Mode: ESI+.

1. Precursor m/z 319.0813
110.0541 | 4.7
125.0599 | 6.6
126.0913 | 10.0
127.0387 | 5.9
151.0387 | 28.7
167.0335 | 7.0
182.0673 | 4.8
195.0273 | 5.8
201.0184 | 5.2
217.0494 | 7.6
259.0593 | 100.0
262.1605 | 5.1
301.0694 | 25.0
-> Formula C16H14O7, ion [M+H]+. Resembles Octoketide 4b (Cc1cc(O)cc2c1C(=O)CC(O)(Cc1cc(=O)cc(O)o1)O2) but not peak for peak; possibly an isomer. (Organoheterocyclic compounds > Benzopyrans). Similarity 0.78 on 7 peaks. Observed at 1624 s.
Fragment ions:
- 125.0599 C7H9O2+
- 127.0387 C6H7O3+
- 151.0387 C8H7O3+
- 217.0494 C12H9O4+
- 259.0593 C14H11O5+
- 301.0694 C16H13O6+

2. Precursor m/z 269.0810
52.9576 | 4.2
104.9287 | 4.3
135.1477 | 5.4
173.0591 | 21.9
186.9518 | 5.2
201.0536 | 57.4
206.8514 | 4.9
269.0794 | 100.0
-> Ion formula C16H13O4+; adduct and structure open. Estimated probability 0.98. Observed at 1625 s.
Fragment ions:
- 173.0591 C11H9O2+
- 201.0536 C12H9O3+
- 269.0794 C16H13O4+ (precursor)
Candidates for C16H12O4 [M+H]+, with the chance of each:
- 12% 3-(furan-2-carbonyl)-2,6-dimethylchromen-4-one, Cc1ccc2oc(C)c(C(=O)c3ccco3)c(=O)c2c1
- 3% 1-(furan-2-yl)-3-[5-(furan-2-yl)furan-3-yl]but-2-en-1-one, CC(=CC(=O)c1ccco1)c1coc(-c2ccco2)c1
- 3% 2,3-dihydroxy-6-phenyl-4-prop-2-ynoxybenzaldehyde, C#CCOc1cc(-c2ccccc2)c(C=O)c(O)c1O
- 82% not listed

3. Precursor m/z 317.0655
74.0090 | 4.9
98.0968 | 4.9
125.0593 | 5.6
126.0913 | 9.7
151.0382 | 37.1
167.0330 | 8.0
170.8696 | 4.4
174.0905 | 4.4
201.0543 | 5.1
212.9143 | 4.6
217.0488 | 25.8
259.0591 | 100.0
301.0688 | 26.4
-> Ion formula C16H13O7+; adduct and structure open. Estimated probability 1.00. Observed at 1625 s.
Fragment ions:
- 151.0382 C8H7O3+
- 167.0330 C8H7O4+
- 201.0543 C12H9O3+
- 217.0488 C12H9O4+
- 259.0591 C14H11O5+

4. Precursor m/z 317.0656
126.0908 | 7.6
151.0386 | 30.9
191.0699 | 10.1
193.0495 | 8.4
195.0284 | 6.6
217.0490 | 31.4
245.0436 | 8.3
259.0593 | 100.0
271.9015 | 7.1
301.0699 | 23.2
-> Ion formula C16H13O7+; adduct and structure open. Estimated probability 1.00. Observed at 1628 s.
Fragment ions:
- 151.0386 C8H7O3+
- 193.0495 C10H9O4+
- 195.0284 C9H7O5+
- 217.0490 C12H9O4+
- 245.0436 C13H9O5+
- 259.0593 C14H11O5+

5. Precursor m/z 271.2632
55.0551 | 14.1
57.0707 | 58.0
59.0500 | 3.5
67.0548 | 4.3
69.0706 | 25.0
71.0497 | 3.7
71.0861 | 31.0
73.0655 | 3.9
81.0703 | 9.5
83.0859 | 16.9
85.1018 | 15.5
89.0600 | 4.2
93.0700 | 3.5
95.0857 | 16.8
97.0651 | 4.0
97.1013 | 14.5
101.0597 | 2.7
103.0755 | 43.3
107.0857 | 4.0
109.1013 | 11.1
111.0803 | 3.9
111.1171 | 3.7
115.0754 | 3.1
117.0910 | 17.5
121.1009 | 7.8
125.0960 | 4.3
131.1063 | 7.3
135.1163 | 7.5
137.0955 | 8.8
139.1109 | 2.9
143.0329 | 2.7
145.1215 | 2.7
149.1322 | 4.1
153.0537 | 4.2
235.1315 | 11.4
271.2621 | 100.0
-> Ion C17H35O2+, likely [M+H]+ of C17H34O2; structure open. Class: Fatty Acyls. Estimated probability 0.98. Observed at 1629 s.
Fragment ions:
- 55.0551 C4H7+
- 57.0707 C4H9+
- 59.0500 C3H7O+
- 67.0548 C5H7+
- 69.0706 C5H9+
- 71.0497 C4H7O+
- 71.0861 C5H11+
- 73.0655 C4H9O+
- 81.0703 C6H9+
- 83.0859 C6H11+
- 85.1018 C6H13+
- 93.0700 C7H9+
- 95.0857 C7H11+
- 97.0651 C6H9O+
- 97.1013 C7H13+
- 101.0597 C5H9O2+
- 103.0755 C5H11O2+
- 107.0857 C8H11+
- 109.1013 C8H13+
- 111.0803 C7H11O+
- 111.1171 C8H15+
- 115.0754 C6H11O2+
- 117.0910 C6H13O2+
- 121.1009 C9H13+
- 125.0960 C8H13O+
- 131.1063 C7H15O2+
- 135.1163 C10H15+
- 139.1109 C9H15O+
- 145.1215 C8H17O2+
- 149.1322 C11H17+
- 271.2621 C17H35O2+ (precursor)
Candidates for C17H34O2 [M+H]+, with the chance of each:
- 38% Methyl hexadecanoate, CCCCCCCCCCCCCCCC(=O)OC
- 62% not listed

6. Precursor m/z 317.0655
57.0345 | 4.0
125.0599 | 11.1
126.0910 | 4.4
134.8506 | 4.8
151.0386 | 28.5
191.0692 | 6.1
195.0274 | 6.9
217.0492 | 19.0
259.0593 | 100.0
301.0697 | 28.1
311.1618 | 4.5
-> Ion formula C16H13O7+; adduct and structure open. Estimated probability 1.00. Observed at 1629 s.
Fragment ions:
- 151.0386 C8H7O3+
- 195.0274 C9H7O5+
- 217.0492 C12H9O4+
- 259.0593 C14H11O5+

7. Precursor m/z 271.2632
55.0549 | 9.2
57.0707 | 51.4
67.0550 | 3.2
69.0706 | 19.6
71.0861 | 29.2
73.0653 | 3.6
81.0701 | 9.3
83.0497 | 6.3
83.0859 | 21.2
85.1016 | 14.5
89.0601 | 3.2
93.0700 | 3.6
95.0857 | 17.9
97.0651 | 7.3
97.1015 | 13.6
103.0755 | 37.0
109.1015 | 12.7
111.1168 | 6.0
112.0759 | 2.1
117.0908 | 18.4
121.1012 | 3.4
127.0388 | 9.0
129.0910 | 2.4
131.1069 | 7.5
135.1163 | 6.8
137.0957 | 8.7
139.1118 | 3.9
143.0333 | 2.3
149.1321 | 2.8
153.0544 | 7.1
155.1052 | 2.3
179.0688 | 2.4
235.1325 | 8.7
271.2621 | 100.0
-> Ion C17H35O2+, likely [M+H]+ of C17H34O2; structure open. Class: Fatty Acyls. Estimated probability 0.96. Observed at 1630 s.
Fragment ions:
- 55.0549 C4H7+
- 57.0707 C4H9+
- 67.0550 C5H7+
- 69.0706 C5H9+
- 71.0861 C5H11+
- 73.0653 C4H9O+
- 81.0701 C6H9+
- 83.0497 C5H7O+
- 83.0859 C6H11+
- 85.1016 C6H13+
- 93.0700 C7H9+
- 95.0857 C7H11+
- 97.0651 C6H9O+
- 97.1015 C7H13+
- 103.0755 C5H11O2+
- 109.1015 C8H13+
- 111.1168 C8H15+
- 117.0908 C6H13O2+
- 121.1012 C9H13+
- 129.0910 C7H13O2+
- 131.1069 C7H15O2+
- 135.1163 C10H15+
- 139.1118 C9H15O+
- 149.1321 C11H17+
- 271.2621 C17H35O2+ (precursor)
Candidates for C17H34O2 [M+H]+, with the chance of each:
- 37% Methyl hexadecanoate, CCCCCCCCCCCCCCCC(=O)OC
- 63% not listed

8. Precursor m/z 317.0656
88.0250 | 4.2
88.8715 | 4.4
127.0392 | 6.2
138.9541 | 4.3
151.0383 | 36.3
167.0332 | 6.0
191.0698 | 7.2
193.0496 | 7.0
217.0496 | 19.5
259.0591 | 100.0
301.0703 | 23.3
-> Ion formula C16H13O7+; adduct and structure open. Estimated probability 1.00. Observed at 1631 s.
Fragment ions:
- 127.0392 C6H7O3+
- 151.0383 C8H7O3+
- 167.0332 C8H7O4+
- 193.0496 C10H9O4+
- 217.0496 C12H9O4+
- 259.0591 C14H11O5+

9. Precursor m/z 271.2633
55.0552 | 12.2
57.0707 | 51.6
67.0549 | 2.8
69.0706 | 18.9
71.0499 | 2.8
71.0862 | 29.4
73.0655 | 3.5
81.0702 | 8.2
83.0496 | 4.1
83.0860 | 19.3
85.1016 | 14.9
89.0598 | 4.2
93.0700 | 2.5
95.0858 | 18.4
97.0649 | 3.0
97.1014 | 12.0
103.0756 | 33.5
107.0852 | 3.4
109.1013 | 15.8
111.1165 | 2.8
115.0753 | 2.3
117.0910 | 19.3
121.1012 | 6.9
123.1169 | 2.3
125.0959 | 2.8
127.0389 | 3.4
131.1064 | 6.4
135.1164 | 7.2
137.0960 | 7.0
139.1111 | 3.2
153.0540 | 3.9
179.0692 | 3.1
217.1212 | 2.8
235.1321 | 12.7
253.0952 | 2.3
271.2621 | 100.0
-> Ion C17H35O2+, likely [M+H]+ of C17H34O2; structure open. Class: Fatty Acyls. Estimated probability 0.97. Observed at 1632 s.
Fragment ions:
- 57.0707 C4H9+
- 67.0549 C5H7+
- 69.0706 C5H9+
- 71.0499 C4H7O+
- 71.0862 C5H11+
- 73.0655 C4H9O+
- 81.0702 C6H9+
- 83.0496 C5H7O+
- 83.0860 C6H11+
- 85.1016 C6H13+
- 93.0700 C7H9+
- 95.0858 C7H11+
- 97.0649 C6H9O+
- 97.1014 C7H13+
- 103.0756 C5H11O2+
- 107.0852 C8H11+
- 109.1013 C8H13+
- 111.1165 C8H15+
- 115.0753 C6H11O2+
- 117.0910 C6H13O2+
- 121.1012 C9H13+
- 123.1169 C9H15+
- 125.0959 C8H13O+
- 131.1064 C7H15O2+
- 135.1164 C10H15+
- 139.1111 C9H15O+
- 271.2621 C17H35O2+ (precursor)
Candidates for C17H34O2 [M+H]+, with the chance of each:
- 38% Methyl hexadecanoate, CCCCCCCCCCCCCCCC(=O)OC
- 62% not listed

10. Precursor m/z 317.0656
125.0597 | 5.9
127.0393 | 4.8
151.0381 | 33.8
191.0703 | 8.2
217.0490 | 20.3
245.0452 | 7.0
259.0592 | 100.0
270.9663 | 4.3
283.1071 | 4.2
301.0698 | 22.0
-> Ion formula C16H13O7+; adduct and structure open. Estimated probability 1.00. Observed at 1632 s.
Fragment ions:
- 127.0393 C6H7O3+
- 151.0381 C8H7O3+
- 217.0490 C12H9O4+
- 245.0452 C13H9O5+
- 259.0592 C14H11O5+

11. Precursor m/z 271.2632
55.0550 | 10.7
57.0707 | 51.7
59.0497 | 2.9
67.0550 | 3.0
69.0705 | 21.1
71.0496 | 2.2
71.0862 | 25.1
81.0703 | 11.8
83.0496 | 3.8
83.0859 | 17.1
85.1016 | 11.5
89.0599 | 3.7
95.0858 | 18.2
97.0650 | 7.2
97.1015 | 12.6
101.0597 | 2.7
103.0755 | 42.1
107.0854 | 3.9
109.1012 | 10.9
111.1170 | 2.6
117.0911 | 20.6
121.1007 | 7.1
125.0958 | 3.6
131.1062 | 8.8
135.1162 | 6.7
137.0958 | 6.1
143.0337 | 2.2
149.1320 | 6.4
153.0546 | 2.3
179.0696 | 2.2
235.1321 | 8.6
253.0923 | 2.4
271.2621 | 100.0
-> Ion C17H35O2+, likely [M+H]+ of C17H34O2; structure open. Class: Fatty Acyls. Estimated probability 0.97. Observed at 1633 s.
Fragment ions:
- 55.0550 C4H7+
- 57.0707 C4H9+
- 59.0497 C3H7O+
- 67.0550 C5H7+
- 69.0705 C5H9+
- 71.0496 C4H7O+
- 71.0862 C5H11+
- 81.0703 C6H9+
- 83.0496 C5H7O+
- 83.0859 C6H11+
- 85.1016 C6H13+
- 95.0858 C7H11+
- 97.0650 C6H9O+
- 97.1015 C7H13+
- 101.0597 C5H9O2+
- 103.0755 C5H11O2+
- 107.0854 C8H11+
- 109.1012 C8H13+
- 111.1170 C8H15+
- 117.0911 C6H13O2+
- 121.1007 C9H13+
- 125.0958 C8H13O+
- 131.1062 C7H15O2+
- 135.1162 C10H15+
- 149.1320 C11H17+
- 271.2621 C17H35O2+ (precursor)
Candidates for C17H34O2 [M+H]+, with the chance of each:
- 38% Methyl hexadecanoate, CCCCCCCCCCCCCCCC(=O)OC
- 62% not listed

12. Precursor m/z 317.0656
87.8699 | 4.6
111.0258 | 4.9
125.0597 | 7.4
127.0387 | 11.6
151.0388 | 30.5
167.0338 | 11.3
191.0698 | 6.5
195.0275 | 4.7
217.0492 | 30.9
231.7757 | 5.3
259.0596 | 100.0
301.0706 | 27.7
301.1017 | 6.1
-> Ion formula C16H13O7+; adduct and structure open. Estimated probability 1.00. Observed at 1634 s.
Fragment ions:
- 127.0387 C6H7O3+
- 151.0388 C8H7O3+
- 167.0338 C8H7O4+
- 195.0275 C9H7O5+
- 217.0492 C12H9O4+
- 259.0596 C14H11O5+

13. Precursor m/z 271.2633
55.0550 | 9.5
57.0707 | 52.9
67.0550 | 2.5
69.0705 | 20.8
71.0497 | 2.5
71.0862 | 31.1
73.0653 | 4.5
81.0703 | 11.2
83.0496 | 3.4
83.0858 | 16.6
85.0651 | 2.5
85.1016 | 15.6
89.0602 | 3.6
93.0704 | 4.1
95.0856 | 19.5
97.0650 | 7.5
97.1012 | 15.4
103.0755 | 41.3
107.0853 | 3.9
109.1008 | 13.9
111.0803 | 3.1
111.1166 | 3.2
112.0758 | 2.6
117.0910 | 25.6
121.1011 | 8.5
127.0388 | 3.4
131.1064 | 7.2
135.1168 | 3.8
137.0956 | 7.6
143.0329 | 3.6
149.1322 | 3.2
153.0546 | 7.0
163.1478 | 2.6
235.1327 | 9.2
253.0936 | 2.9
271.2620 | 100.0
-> Ion C17H35O2+, likely [M+H]+ of C17H34O2; structure open. Class: Fatty Acyls. Estimated probability 0.97. Observed at 1634 s.
Fragment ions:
- 55.0550 C4H7+
- 57.0707 C4H9+
- 67.0550 C5H7+
- 69.0705 C5H9+
- 71.0497 C4H7O+
- 71.0862 C5H11+
- 73.0653 C4H9O+
- 81.0703 C6H9+
- 83.0496 C5H7O+
- 83.0858 C6H11+
- 85.0651 C5H9O+
- 85.1016 C6H13+
- 93.0704 C7H9+
- 95.0856 C7H11+
- 97.0650 C6H9O+
- 97.1012 C7H13+
- 103.0755 C5H11O2+
- 107.0853 C8H11+
- 109.1008 C8H13+
- 111.0803 C7H11O+
- 111.1166 C8H15+
- 117.0910 C6H13O2+
- 121.1011 C9H13+
- 131.1064 C7H15O2+
- 135.1168 C10H15+
- 149.1322 C11H17+
- 271.2620 C17H35O2+ (precursor)
Candidates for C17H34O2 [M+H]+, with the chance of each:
- 38% Methyl hexadecanoate, CCCCCCCCCCCCCCCC(=O)OC
- 62% not listed

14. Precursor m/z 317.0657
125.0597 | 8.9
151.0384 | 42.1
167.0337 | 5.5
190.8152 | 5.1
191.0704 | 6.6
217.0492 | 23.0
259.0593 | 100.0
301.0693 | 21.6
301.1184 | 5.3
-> Ion formula C16H13O7+; adduct and structure open. Estimated probability 1.00. Observed at 1635 s.
Fragment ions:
- 151.0384 C8H7O3+
- 167.0337 C8H7O4+
- 217.0492 C12H9O4+
- 259.0593 C14H11O5+

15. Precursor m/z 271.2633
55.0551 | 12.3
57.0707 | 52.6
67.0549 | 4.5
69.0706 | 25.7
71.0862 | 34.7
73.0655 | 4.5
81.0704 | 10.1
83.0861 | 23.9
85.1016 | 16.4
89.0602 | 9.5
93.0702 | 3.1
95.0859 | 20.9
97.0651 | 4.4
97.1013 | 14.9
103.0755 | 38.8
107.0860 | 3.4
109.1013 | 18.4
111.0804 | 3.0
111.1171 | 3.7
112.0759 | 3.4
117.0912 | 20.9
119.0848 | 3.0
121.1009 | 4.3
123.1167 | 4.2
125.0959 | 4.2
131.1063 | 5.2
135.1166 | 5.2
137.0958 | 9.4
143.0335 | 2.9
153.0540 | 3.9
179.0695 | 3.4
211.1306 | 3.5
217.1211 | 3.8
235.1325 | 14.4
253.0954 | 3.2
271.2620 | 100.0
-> Ion C17H35O2+, likely [M+H]+ of C17H34O2; structure open. Class: Fatty Acyls. Estimated probability 0.97. Observed at 1636 s.
Fragment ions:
- 55.0551 C4H7+
- 57.0707 C4H9+
- 67.0549 C5H7+
- 69.0706 C5H9+
- 71.0862 C5H11+
- 73.0655 C4H9O+
- 81.0704 C6H9+
- 83.0861 C6H11+
- 85.1016 C6H13+
- 93.0702 C7H9+
- 95.0859 C7H11+
- 97.0651 C6H9O+
- 97.1013 C7H13+
- 103.0755 C5H11O2+
- 107.0860 C8H11+
- 109.1013 C8H13+
- 111.0804 C7H11O+
- 111.1171 C8H15+
- 117.0912 C6H13O2+
- 121.1009 C9H13+
- 123.1167 C9H15+
- 125.0959 C8H13O+
- 131.1063 C7H15O2+
- 135.1166 C10H15+
- 271.2620 C17H35O2+ (precursor)
Candidates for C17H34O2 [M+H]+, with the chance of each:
- 38% Methyl hexadecanoate, CCCCCCCCCCCCCCCC(=O)OC
- 62% not listed

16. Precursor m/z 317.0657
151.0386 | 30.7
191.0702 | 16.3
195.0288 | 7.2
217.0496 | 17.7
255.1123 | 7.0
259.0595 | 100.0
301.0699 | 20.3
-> Ion formula C16H13O7+; adduct and structure open. Estimated probability 1.00. Observed at 1637 s.
Fragment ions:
- 151.0386 C8H7O3+
- 195.0288 C9H7O5+
- 217.0496 C12H9O4+
- 259.0595 C14H11O5+

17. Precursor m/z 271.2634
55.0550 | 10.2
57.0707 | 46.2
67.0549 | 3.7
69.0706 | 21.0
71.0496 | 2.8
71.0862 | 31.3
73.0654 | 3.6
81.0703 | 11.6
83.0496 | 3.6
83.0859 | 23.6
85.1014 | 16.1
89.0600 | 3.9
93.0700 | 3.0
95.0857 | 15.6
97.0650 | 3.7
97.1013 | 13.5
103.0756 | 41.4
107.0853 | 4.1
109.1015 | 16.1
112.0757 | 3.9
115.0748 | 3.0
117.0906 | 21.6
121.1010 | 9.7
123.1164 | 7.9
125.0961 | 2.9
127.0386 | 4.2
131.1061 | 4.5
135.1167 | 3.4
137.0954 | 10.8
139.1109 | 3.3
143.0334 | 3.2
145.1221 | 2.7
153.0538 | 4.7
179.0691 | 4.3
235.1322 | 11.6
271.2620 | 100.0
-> Ion C17H35O2+, likely [M+H]+ of C17H34O2; structure open. Class: Fatty Acyls. Estimated probability 0.97. Observed at 1637 s.
Fragment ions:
- 55.0550 C4H7+
- 57.0707 C4H9+
- 67.0549 C5H7+
- 69.0706 C5H9+
- 71.0496 C4H7O+
- 71.0862 C5H11+
- 73.0654 C4H9O+
- 81.0703 C6H9+
- 83.0496 C5H7O+
- 83.0859 C6H11+
- 85.1014 C6H13+
- 93.0700 C7H9+
- 95.0857 C7H11+
- 97.0650 C6H9O+
- 97.1013 C7H13+
- 103.0756 C5H11O2+
- 107.0853 C8H11+
- 109.1015 C8H13+
- 115.0748 C6H11O2+
- 117.0906 C6H13O2+
- 121.1010 C9H13+
- 123.1164 C9H15+
- 125.0961 C8H13O+
- 131.1061 C7H15O2+
- 135.1167 C10H15+
- 139.1109 C9H15O+
- 145.1221 C8H17O2+
- 271.2620 C17H35O2+ (precursor)
Candidates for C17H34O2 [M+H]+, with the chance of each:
- 38% Methyl hexadecanoate, CCCCCCCCCCCCCCCC(=O)OC
- 62% not listed

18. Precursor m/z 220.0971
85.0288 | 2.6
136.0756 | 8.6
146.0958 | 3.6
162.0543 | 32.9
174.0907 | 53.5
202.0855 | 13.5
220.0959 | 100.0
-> Ion formula C12H14NO3+; adduct and structure open. Estimated probability 1.00. Observed at 1637 s.
Fragment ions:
- 85.0288 C4H5O2+
- 136.0756 C8H10NO+
- 146.0958 C10H12N+
- 162.0543 C9H8NO2+
- 174.0907 C11H12NO+
- 202.0855 C12H12NO2+
- 220.0959 C12H14NO3+ (precursor)

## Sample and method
Organism or sample type: Streptomyces coelicolor
MS platform: Diones UltiMate 3000
Preparation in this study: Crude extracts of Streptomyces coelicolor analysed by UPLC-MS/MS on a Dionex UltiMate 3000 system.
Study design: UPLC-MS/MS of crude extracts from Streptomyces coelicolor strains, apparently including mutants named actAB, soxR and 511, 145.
Dataset: Streptomyces data August 2019
